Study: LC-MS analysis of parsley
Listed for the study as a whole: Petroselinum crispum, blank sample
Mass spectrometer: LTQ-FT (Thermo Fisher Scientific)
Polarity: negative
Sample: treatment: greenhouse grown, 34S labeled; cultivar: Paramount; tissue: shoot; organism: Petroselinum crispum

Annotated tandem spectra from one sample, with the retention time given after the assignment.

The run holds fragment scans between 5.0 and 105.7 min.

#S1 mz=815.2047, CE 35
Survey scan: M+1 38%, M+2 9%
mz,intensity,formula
653.1892,100,C33H33O14- (C5H6O6 lost)
#S2 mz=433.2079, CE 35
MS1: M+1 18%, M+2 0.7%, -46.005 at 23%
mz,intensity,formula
387.2033,100,C19H31O8- (CH2O2 lost)
253.0536,4,
#S3 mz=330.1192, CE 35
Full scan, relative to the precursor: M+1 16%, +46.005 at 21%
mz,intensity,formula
312.1091,100,C14H18NO7- (H2O lost)
#S4 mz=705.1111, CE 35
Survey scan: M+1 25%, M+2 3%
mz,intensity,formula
362.9180,100,C8H6BrF2O9-
512.9770,83,
345.0475,52,
605.2525,32,
570.9462,23,
258.9111,22,
526.3311,16,
361.2881,15,
300.9188,11,
530.7921,8,
383.1648,7,
221.0476,7,
302.9612,5,C9H8BrN2O5-
#S5 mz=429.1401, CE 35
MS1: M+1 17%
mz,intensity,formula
293.1596,100,
233.1405,17,C11H21O5- (C8H4O6 lost)
191.0133,11,
125.0023,9,
148.9035,4,
#S6 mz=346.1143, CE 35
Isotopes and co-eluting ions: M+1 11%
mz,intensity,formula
166.0154,100,C7H4NO4- (C7H16O5 lost)
182.0090,30,C7H4NO5- (C7H16O4 lost)
327.9192,14,
226.1699,8,
#S7 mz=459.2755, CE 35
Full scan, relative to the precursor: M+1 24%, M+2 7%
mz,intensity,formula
413.2701,100,C26H37O4- (CH2O2 lost)
191.0649,12,
443.4727,7,
163.0612,6,C6H11O5-
145.0605,6,
345.3904,6,
441.3017,5,
415.2871,5,C26H39O4- (CO2 lost)
414.2234,4,
205.0240,3,
#S8 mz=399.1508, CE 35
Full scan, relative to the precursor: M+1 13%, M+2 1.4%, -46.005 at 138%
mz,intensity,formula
353.1446,100,C14H25O10- (CH2O2 lost)

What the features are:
S1 (815.2047): Composition C38H39O20-; not identified further. Likely class: Flavonoids. Retention 45.5 min.
S2 (433.2079): Composition C20H33O10-; not identified further. Estimated probability 0.93. Retention 40.9 min.
S3 (330.1192): Composition C14H20NO8-; not identified further. Estimated probability 0.94. Retention 22.0 min.
S4 (705.1111): Precursor ion composition C28H32BrF2N2O12-; no structure assigned. Retention 16.8 min.
S5 (429.1401): Precursor ion composition C19H25O11-; no structure assigned. Retention 28.9 min.
S6 (346.1143): Level 4: C14H21NO9 | [M-H]-. Retention 29.4 min.
S7 (459.2755): Composition C27H39O6-; not identified further. Estimated probability 0.91. Retention 96.8 min.
S8 (399.1508): Composition C15H27O12-; not identified further. Estimated probability 0.94. Retention 30.3 min.
